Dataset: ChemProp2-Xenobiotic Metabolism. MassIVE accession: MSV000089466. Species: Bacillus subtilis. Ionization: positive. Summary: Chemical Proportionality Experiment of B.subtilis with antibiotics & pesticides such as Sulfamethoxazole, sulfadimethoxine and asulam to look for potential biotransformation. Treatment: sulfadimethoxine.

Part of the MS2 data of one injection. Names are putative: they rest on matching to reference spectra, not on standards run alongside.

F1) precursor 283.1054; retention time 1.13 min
{"x": [283.1052, 120.0812, 136.0756, 89.0599, 268.9789, 238.0977, 266.9993, 235.9103, 192.0642, 265.1076, 122.9586, 57.0709, 55.0684], "int": [100, 31, 11, 6, 6, 4, 3, 3, 2, 2, 2, 2, 2], "annotation": ["precursor", "C8H10N+", "C8H10NO+", "", "", "", "", "", "C8H11NNaO3+", "", "", "C4H9+", ""]}
Assignment: [M+Na]+ of C14H16N2O3: cyclo(tyrosyl-prolyl), O=C1NC(Cc2ccc(O)cc2)C(=O)N2CCCC12, or an isomer much like it. Class: Carboxylic acids and derivatives. Another ion of the same compound would help confirm this.

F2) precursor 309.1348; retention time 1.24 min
{"x": [136.0870, 309.1319, 146.0603, 303.3257, 137.0716, 70.0659, 74.0973, 134.0608, 169.0973, 183.1129, 291.0443, 119.0609, 132.0451, 273.1122], "int": [100, 25, 16, 8, 8, 8, 7, 6, 6, 6, 5, 5, 5, 5], "annotation": ["C7H10N3+", "precursor", "C9H8NO+", "", "C7H9N2O+", "C4H8N+", "", "C8H8NO+", "", "", "", "C7H7N2+", "C8H6NO+", ""]}
Assignment: C17H17N4O2+; most likely C17H16N4O2 as [M+H]+. No structure assigned.

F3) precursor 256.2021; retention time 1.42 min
{"x": [154.1591, 143.1180, 86.0969, 211.1806, 98.0967, 224.0820, 219.1298, 256.1998, 69.0707, 74.0970, 57.0706, 84.0812, 130.0652, 71.0862, 211.1247, 72.0812, 239.1188, 228.1515, 99.0557, 239.1745, 145.0762, 171.0914, 100.1120, 210.1033, 224.1047, 183.1875, 235.2526, 111.0560], "int": [100, 77, 30, 26, 20, 12, 10, 10, 9, 9, 7, 6, 6, 5, 5, 4, 4, 4, 3, 3, 3, 3, 3, 2, 2, 2, 2, 2], "annotation": ["C10H20N+", "C7H15N2O+", "C5H12N+", "C12H23N2O+", "C6H12N+", "", "", "precursor", "C5H9+", "C4H12N+", "C4H9+", "C5H10N+", "C9H8N+", "C5H11+", "", "C4H10N+", "", "", "", "", "", "", "", "", "", "", "", ""]}
Assignment: Ion formula C13H26N3O2+; adduct and structure open. Class: Carboxylic acids and derivatives.

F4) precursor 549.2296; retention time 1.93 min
{"x": [549.2289, 531.2189, 485.2128, 323.1200, 513.2078, 503.2236, 457.2157, 61.0238, 305.1087, 341.0850, 323.0813, 277.1129, 368.1520, 386.1655, 303.1225, 259.1024, 458.1973, 160.0556, 394.1620, 422.1551, 340.1607, 531.2993], "int": [100, 21, 13, 9, 7, 6, 6, 4, 4, 4, 4, 3, 3, 3, 2, 2, 2, 2, 1, 1, 1, 1], "annotation": ["precursor", "C23H26F3N10O2+", "C22H24F3N10+", "", "C23H24F3N10O+", "C22H26F3N10O+", "", "", "", "C17H11F2N4O2+", "", "C8H12F3N8+", "", "C17H18F2N9+", "C11H12FN10+", "", "", "C10H7FN+", "", "", "C12H21F3N5O3+", ""]}
Assignment: Best formula C23H27F3N10O3 as [M+H]+; not identified further.

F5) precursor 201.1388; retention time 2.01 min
{"x": [201.1387, 86.0970, 159.0916, 172.0999, 145.0762, 118.0654, 158.0842, 155.9753, 177.9565, 144.0806, 171.0922, 105.0701, 183.0914, 132.0812, 184.0759, 173.1292, 60.0816, 91.0549, 113.0347, 114.0380, 60.0451, 156.9824, 183.1108, 130.0653, 74.9099, 69.0700, 114.0916, 86.0605], "int": [100, 10, 9, 6, 5, 4, 4, 4, 3, 3, 3, 2, 2, 2, 2, 2, 2, 1, 1, 1, 1, 1, 1, 1, 1, 1, 1, 1], "annotation": ["precursor", "C5H12N+", "C10H11N2+", "C11H12N2+•", "C9H9N2+", "C8H8N+", "C10H10N2+•", "", "", "C10H10N+", "C11H11N2+", "C8H9+", "", "C9H10N+", "", "", "C3H10N+", "C7H7+", "", "", "", "", "", "C9H8N+", "", "C5H9+", "", ""]}
Assignment: Ion formula C13H17N2+; adduct and structure open.

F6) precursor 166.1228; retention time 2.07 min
{"x": [166.1227, 121.0650, 142.9668, 138.1277, 120.0810, 149.0959, 124.0760, 121.1013, 125.0058, 84.9602, 81.0704, 148.0757, 70.0658, 105.0703, 142.9783, 93.0702, 137.0959, 148.1115, 107.0493, 69.0704, 83.9298, 67.0547], "int": [100, 11, 8, 6, 5, 5, 4, 3, 3, 2, 2, 2, 2, 2, 2, 2, 2, 2, 1, 1, 1, 1], "annotation": ["precursor", "C8H9O+", "", "C9H16N+", "C8H10N+", "C10H13O+", "C7H10NO+", "C9H13+", "", "", "C6H9+", "", "C4H8N+", "C8H9+", "", "C7H9+", "C9H13O+", "C10H14N+", "C7H7O+", "C5H9+", "", "C5H7+"]}
Assignment: Ion formula C10H16NO+; adduct and structure open.

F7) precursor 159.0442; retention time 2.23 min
{"x": [131.0493, 103.0547, 159.0442, 55.9351, 146.9613, 128.9509, 61.0403, 153.9560, 131.0855, 135.9456, 116.1072, 118.0654, 90.9482, 72.9376, 81.0703, 117.9599, 125.9613, 125.0026, 105.0334, 72.0450, 135.9701, 88.9688, 76.9332, 117.0700, 76.9285], "int": [100, 74, 47, 27, 14, 13, 11, 10, 8, 7, 5, 5, 4, 4, 4, 3, 3, 3, 3, 3, 3, 3, 2, 2, 2], "annotation": ["C9H7O+", "C8H7+", "precursor", "", "", "", "", "", "", "", "", "", "", "", "", "", "", "", "", "", "", "", "", "", ""]}
Assignment: Ion formula C10H7O2+; adduct and structure open.
Chance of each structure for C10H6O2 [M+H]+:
  1,2-Naphthoquinone, O=C1C=Cc2ccccc2C1=O (0.21)
  1,4-Naphthoquinone, O=C1C=CC(=O)c2ccccc21 (0.07)
  3-methylideneindene-1,2-dione, C=C1C(=O)C(=O)c2ccccc21 (0.05)
  none of these (0.67)

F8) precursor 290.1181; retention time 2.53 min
{"x": [244.1122, 230.0964, 272.1061, 231.1039, 130.0653, 91.0547, 162.0552, 92.0580, 129.0704, 168.0805, 163.0582, 210.0923, 205.1062, 248.1063, 243.1050], "int": [100, 31, 5, 5, 4, 4, 4, 3, 3, 3, 3, 3, 3, 2, 2], "annotation": ["C18H14N+", "C17H12N+", "", "", "C9H8N+", "C7H7+", "", "", "", "", "", "", "", "", ""]}
Assignment: Ion formula C19H16NO2+; adduct and structure open.

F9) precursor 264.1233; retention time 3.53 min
{"x": [120.0812, 118.0657, 147.0446, 166.0866, 246.0910, 105.0338, 219.1005, 236.1073, 119.0499, 130.0654, 218.0972, 70.0654, 66.0483, 80.9776], "int": [100, 43, 24, 23, 15, 13, 12, 8, 8, 7, 7, 5, 4, 4], "annotation": ["C8H10N+", "C8H8N+", "C9H7O2+", "C9H12NO2+", "", "C7H5O+", "", "", "C8H7O+", "C9H8N+", "", "C4H8N+", "", ""]}
Assignment: C14H18NO4+; most likely C14H17NO4 as [M+H]+. No structure assigned. Class: Carboxylic acids and derivatives.
Chance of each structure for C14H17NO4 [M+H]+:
  2-(2-oxopentanoylamino)-3-phenylpropanoic acid, CCCC(=O)C(=O)NC(Cc1ccccc1)C(=O)O (0.06)
  CC(C)C(=O)C(=O)NC(Cc1ccccc1)C(=O)O (in silico) (0.05)
  2-(4-oxopentanoylamino)-3-phenylpropanoic acid, CC(=O)CCC(=O)NC(Cc1ccccc1)C(=O)O (0.04)
  none of these (0.85)

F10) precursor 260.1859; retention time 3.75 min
{"x": [106.0502, 60.0451, 71.0863, 242.0980, 88.0398, 147.0636, 146.0602, 57.0707, 85.1017, 95.0861, 155.1430, 214.1049, 81.0703, 74.0607, 86.0604, 132.0442, 242.2476, 182.0600, 69.0705, 214.1248, 73.0651, 232.1113, 70.0657, 158.0595, 130.9090, 141.8288], "int": [100, 48, 20, 19, 18, 17, 11, 11, 11, 9, 8, 7, 6, 5, 4, 4, 4, 3, 3, 3, 3, 2, 2, 2, 2, 2], "annotation": ["C3H8NO3+", "C2H6NO+", "C5H11+", "", "C3H6NO2+", "", "", "C4H9+", "C6H13+", "C7H11+", "C10H19O+", "", "C6H9+", "C3H8NO+", "C4H8NO+", "", "", "", "", "", "", "", "", "", "", ""]}
Assignment: Ion formula C13H26NO4+; adduct and structure open. Class: Carboxylic acids and derivatives.

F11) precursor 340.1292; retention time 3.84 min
{"x": [243.0765, 215.0815, 209.0710, 225.1018, 116.0708, 340.1269, 322.2378, 223.9606, 74.0973, 158.0255, 66.9506], "int": [100, 47, 42, 17, 16, 10, 9, 7, 6, 5, 4], "annotation": ["C13H11N2O3+", "C12H11N2O2+", "C13H9N2O+", "C14H13N2O+", "C5H10NO2+", "precursor", "", "", "", "", ""]}
Assignment: C18H18N3O4+; most likely C18H17N3O4 as [M+H]+. No structure assigned.

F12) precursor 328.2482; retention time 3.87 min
{"x": [74.0971, 57.0707, 282.1586, 205.7699], "int": [100, 10, 7, 5], "annotation": ["C4H12N+", "C4H9+", "", ""]}
Assignment: Ion formula C18H34NO4+; adduct and structure open.

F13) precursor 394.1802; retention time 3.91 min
{"x": [394.1799, 246.1276, 107.0494, 103.0547, 131.0489, 144.0444, 348.1711, 79.0548, 72.0817, 74.0967, 235.0856, 70.0655, 121.0643, 115.8562, 105.0701, 97.8630], "int": [100, 40, 14, 12, 10, 9, 8, 4, 4, 3, 3, 3, 2, 2, 2, 2], "annotation": ["precursor", "C18H16N+", "C7H7O+", "C8H7+", "C9H7O+", "C9H6NO+", "", "C6H7+", "C4H10N+", "C4H12N+", "", "C4H8N+", "C8H9O+", "", "C8H9+", ""]}
Assignment: The ion is best explained as C27H24NO2+.

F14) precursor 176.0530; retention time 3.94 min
{"x": [176.0531, 135.0264, 130.0653, 91.0546, 118.0652, 158.0598, 152.9392, 125.0027, 148.0767, 70.0461], "int": [100, 18, 15, 4, 4, 4, 3, 2, 2, 1], "annotation": ["precursor", "C8H7S+", "C9H8N+", "C7H7+", "C8H8N+", "", "", "", "", ""]}
Assignment: Ion C10H10NS+; neutral C10H9NS, RDBE 7; structure open.

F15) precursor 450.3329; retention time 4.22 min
{"x": [74.0971, 86.0970, 120.0811, 57.0706, 184.1702, 212.1646, 166.0863, 223.9558], "int": [100, 33, 12, 12, 11, 7, 7, 2], "annotation": ["C4H12N+", "C5H12N+", "C8H10N+", "C4H9+", "C11H22NO+", "C12H22NO2+", "C9H12NO2+", ""]}
Assignment: Level 4: C25H43N3O4 | [M+H]+.

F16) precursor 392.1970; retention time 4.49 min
{"x": [232.1123, 305.1285, 259.1228, 260.1072, 130.0654, 244.1122, 188.0705, 235.1237, 146.0602, 272.1072, 120.0813, 319.1798, 74.0970, 287.1176, 121.0842, 86.0970, 305.1671, 262.1216, 346.1877, 166.0865, 118.0654, 60.0815, 261.1377, 270.0926, 115.0546, 333.1227, 223.9607, 234.1266], "int": [100, 77, 42, 39, 32, 13, 13, 11, 10, 9, 9, 8, 6, 6, 6, 5, 5, 5, 5, 5, 5, 4, 4, 4, 4, 4, 4, 4], "annotation": ["C17H14N+", "C19H17N2O2+", "C18H15N2+", "C18H14NO+", "C9H8N+", "C18H14N+", "C11H10NO2+", "C16H15N2+", "C9H8NO+", "C19H14NO+", "C8H10N+", "", "C4H12N+", "C19H15N2O+", "", "C5H12N+", "", "", "", "C9H12NO2+", "C8H8N+", "C3H10N+", "", "", "C9H7+", "", "", ""]}
Assignment: C23H26N3O3+; most likely C23H25N3O3 as [M+H]+. No structure assigned.

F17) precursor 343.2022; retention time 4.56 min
{"x": [297.1962, 212.1071, 229.1345, 241.1329, 173.1966, 220.0976, 305.7648, 104.0647, 87.9636], "int": [100, 83, 25, 13, 4, 4, 4, 4, 4], "annotation": ["C19H25N2O+", "C14H14NO+", "C14H17N2O+", "", "", "C12H14NO3+", "", "", ""]}
Assignment: Ion formula probably C20H27N2O3+.

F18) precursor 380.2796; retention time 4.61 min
{"x": [74.0971, 120.0659, 74.0605, 102.0556, 57.0706, 107.0862, 67.0550, 243.2114, 362.3206, 80.9481, 226.1000, 270.2440, 228.7654, 303.3342, 55.8904], "int": [100, 46, 25, 19, 12, 6, 5, 5, 4, 4, 4, 4, 4, 4, 4], "annotation": ["C4H12N+", "C4H10NO3+", "C3H8NO+", "C4H8NO2+", "C4H9+", "C8H11+", "C5H7+", "C18H27+", "", "", "", "C16H32NO2+", "", "", ""]}
Assignment: C22H38NO4+; most likely C22H37NO4 as [M+H]+. No structure assigned.

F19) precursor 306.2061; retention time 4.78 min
{"x": [120.0811, 166.0863, 57.0706, 71.0862, 218.8969, 81.0705, 141.1268, 67.0551], "int": [100, 43, 10, 8, 7, 3, 2, 2], "annotation": ["C8H10N+", "C9H12NO2+", "C4H9+", "C5H11+", "", "", "", ""]}
Assignment: C18H28NO3+; most likely C18H27NO3 as [M+H]+. No structure assigned. Class: Carboxylic acids and derivatives.
Chance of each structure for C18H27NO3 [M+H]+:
  Phe-C9:0, CCCCCCCCC(=O)NC(Cc1ccccc1)C(=O)O (0.29)
  none of these (0.71)

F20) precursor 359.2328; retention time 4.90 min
{"x": [188.0707, 159.0918, 146.0600, 205.0970, 130.0651, 71.0862, 57.0706, 132.0809, 144.0808, 74.0969, 303.3292, 81.0702, 170.0598, 323.3118, 169.0778], "int": [100, 35, 19, 15, 6, 5, 5, 5, 4, 4, 4, 3, 2, 2, 2], "annotation": ["C11H10NO2+", "C10H11N2+ tryptophan immonium", "C9H8NO+", "C11H13N2O2+", "C9H8N+ indolylmethyl (quinolinium)", "", "", "C9H10N+", "C10H10N+", "", "", "C6H9+", "C11H8NO+", "", ""]}
Assignment: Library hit: C10:0 N-Acyl Tryptophan; C21H30N2O3; [M+H]+; c1ccc2[nH]cc(CC(NC(=O)CCCCCCCCC)C(=O)O)c2c1.
